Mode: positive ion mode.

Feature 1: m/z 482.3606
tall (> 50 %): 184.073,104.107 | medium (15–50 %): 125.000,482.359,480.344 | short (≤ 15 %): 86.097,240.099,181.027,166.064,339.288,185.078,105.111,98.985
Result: C24H52NO6P, [M+H]+: LPC O-16:0 or an isomer (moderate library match). Elutes at 407 s.
Annotated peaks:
- 86.097: C5H12N+
- 98.985: H4O4P+
- 104.107: C5H14NO+
- 125.000: C2H6O4P+
- 166.064: C5H13NO3P+
- 184.073: C5H15NO4P+
- 482.359: precursor

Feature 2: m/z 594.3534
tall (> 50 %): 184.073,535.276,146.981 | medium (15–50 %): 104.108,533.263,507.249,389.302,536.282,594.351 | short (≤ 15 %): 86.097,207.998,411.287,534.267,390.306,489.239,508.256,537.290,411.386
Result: Ion formula C30H54NNaO7P+; adduct and structure open. Class: Glycerophospholipids. Confidence 0.97. Elutes at 408 s.
Annotated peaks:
- 86.097: C5H12N+
- 104.108: C5H14NO+
- 207.998: C3H8NNaO6P+
- 389.302: C23H42NaO3+
- 507.249: C25H41NaO7P+ (C5H13N lost)
- 594.351: precursor

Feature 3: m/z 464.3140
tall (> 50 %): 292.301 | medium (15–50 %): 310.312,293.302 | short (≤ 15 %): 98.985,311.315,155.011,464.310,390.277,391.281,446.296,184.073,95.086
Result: Ion C23H47NO6P+, likely [M+H]+ of C23H46NO6P; structure open. Class: Glycerophospholipids. Confidence 0.99. Elutes at 411 s.
Annotated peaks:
- 95.086: C7H11+
- 98.985: H4O4P+
- 155.011: C3H8O5P+
- 184.073: C5H15NO4P+
- 292.301: C20H38N+
- 390.277: C20H41NO4P+ (C3H6O2 lost)
- 464.310: precursor
Structure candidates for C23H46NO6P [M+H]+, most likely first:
- CCCCCC=CCC=CCCCCCCCCNCCOP(=O)(O)OCC(O)CO (in silico): 14%
- none of these: 86%

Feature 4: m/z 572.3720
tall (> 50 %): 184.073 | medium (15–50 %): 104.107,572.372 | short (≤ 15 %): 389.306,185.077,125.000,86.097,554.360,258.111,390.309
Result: lysophosphatidylcholine; LPC 22:4; C30H54NO7P; [M+H]+. Elutes at 411 s.
Annotated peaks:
- 86.097: C5H12N+
- 104.107: C5H14NO+
- 125.000: C2H6O4P+
- 184.073: C5H15NO4P+
- 389.306: C25H41O3+
- 572.372: precursor

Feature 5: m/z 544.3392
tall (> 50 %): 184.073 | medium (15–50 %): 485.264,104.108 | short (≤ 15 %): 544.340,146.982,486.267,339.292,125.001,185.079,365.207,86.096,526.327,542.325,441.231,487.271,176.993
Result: Ion formula C26H52NNaO7P+; adduct and structure open. Confidence 0.95. Elutes at 417 s.
Annotated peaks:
- 104.108: C5H14NO+
- 146.982: C2H5NaO4P+
- 365.207: C15H35NaO6P+
- 485.264: C23H43NaO7P+ (C3H9N lost)
- 544.340: precursor

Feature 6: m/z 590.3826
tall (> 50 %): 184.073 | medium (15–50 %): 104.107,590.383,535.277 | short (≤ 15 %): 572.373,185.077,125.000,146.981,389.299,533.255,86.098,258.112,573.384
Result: Ion C30H57NO8P+, likely [M+H]+ of C30H56NO8P; structure open. Confidence 0.96. Elutes at 421 s.
Annotated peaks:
- 104.107: C5H14NO+
- 125.000: C2H6O4P+
- 184.073: C5H15NO4P+
- 572.373: C30H55NO7P+ (H2O lost)
- 590.383: precursor
Structure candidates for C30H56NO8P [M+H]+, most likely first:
- CCCCCc1oc(CCCCCCCCCCC(=O)OCC(O)COP(=O)([O-])OCC[N+](C)(C)C)c(C)c1C (in silico): 13%
- CCCCCc1oc(CCCCCCCCCCC(=O)OC(CO)COP(=O)([O-])OCC[N+](C)(C)C)c(C)c1C (in silico): 7%
- none of these: 80%

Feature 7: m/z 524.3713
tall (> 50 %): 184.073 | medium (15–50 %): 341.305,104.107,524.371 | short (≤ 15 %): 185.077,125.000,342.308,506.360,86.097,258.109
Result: Fragments are those of a lysophosphatidylcholine. Mass fits LPC 18:0, C26H54NO7P, as [M+H]+. Elutes at 431 s.
Annotated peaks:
- 104.107: C5H14NO+
- 125.000: C2H6O4P+
- 184.073: C5H15NO4P+
- 341.305: C21H41O3+
- 524.371: precursor

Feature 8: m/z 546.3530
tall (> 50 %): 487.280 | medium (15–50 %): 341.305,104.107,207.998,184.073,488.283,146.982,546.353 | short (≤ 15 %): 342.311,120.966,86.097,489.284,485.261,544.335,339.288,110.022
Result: Tentative: LPC 18:0 (C26H54NO7P, [M+Na]+). (lysophosphatidylcholine). Elutes at 431 s.
Annotated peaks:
- 104.107: C5H14NO+
- 146.982: C2H5NaO4P+
- 341.305: C21H41O3+
- 487.280: C23H45NaO7P+ (C3H9N lost)
- 546.353: precursor

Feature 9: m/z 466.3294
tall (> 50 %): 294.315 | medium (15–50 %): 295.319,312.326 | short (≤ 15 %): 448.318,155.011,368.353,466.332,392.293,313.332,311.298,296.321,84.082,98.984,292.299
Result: Ion C23H49NO6P+, likely [M+H]+ of C23H48NO6P; structure open. Confidence 0.98. Elutes at 436 s.
Annotated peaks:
- 155.011: C3H8O5P+
- 294.315: C20H40N+
- 312.326: C20H42NO+
- 368.353: C23H46NO2+ (H3PO4 lost)
- 392.293: C20H43NO4P+ (C3H6O2 lost)
- 448.318: C23H47NO5P+ (H2O lost)
- 466.332: precursor
Structure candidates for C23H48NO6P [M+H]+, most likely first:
- CCCCCCCCC=CCCCCCCCCNCCOP(=O)(O)OCC(O)CO (in silico): 9%
- none of these: 91%

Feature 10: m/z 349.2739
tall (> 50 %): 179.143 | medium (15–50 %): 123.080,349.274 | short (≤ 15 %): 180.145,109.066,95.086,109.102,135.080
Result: Ion C22H37O3+, likely [M+H]+ of C22H36O3; structure open. Confidence 0.96. Elutes at 439 s.
Annotated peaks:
- 123.080: C8H11O+
- 179.143: C12H19O+
- 349.274: precursor
Structure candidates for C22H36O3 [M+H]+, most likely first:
- 12,15-Epoxy-13,14-dimethyleicosa-10,12,14-trienoic acid, CCCCCc1oc(C=CCCCCCCCCC(=O)O)c(C)c1C: 50%
- 10-(4-octylfuran-3-yl)dec-8-enoic acid, CCCCCCCCc1cocc1CC=CCCCCCCC(=O)O: 4%
- none of these: 46%

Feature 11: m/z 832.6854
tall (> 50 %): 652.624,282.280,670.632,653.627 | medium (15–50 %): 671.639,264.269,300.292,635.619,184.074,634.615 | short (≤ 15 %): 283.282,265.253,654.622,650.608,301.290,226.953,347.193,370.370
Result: Ion C47H94NO10+, likely [M+H]+ of C47H93NO10; structure open. Class: Sphingolipids. Confidence 0.99. Elutes at 468 s.
Annotated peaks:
- 184.074: C9H12O4+•
- 264.269: C18H34N+
- 265.253: C18H33O+
- 282.280: C18H36NO+
- 301.290: C22H37+
- 370.370: C23H48NO2+
- 634.615: C41H80NO3+
- 650.608: C41H80NO4+
- 652.624: C41H82NO4+

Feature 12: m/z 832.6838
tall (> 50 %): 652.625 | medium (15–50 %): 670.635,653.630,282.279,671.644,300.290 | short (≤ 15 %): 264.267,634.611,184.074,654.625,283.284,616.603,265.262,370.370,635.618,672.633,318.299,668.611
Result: Ion C47H94NO10+, likely [M+H]+ of C47H93NO10; structure open. Class: Sphingolipids. Confidence 0.99. Elutes at 474 s.
Annotated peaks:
- 184.074: C9H12O4+•
- 282.279: C18H36NO+
- 300.290: C18H38NO2+
- 652.625: C41H82NO4+
- 670.635: C41H84NO5+

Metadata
Organism: Kyphosus vaigiensis
Instrument: maXis
Study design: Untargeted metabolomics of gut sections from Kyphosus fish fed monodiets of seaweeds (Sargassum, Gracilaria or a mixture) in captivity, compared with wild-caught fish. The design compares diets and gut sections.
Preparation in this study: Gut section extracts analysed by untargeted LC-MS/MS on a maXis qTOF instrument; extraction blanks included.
Material: pyloric caeca
Setting: farmed
Treatment: mixed Sargassum and Gracilaria diet
Study: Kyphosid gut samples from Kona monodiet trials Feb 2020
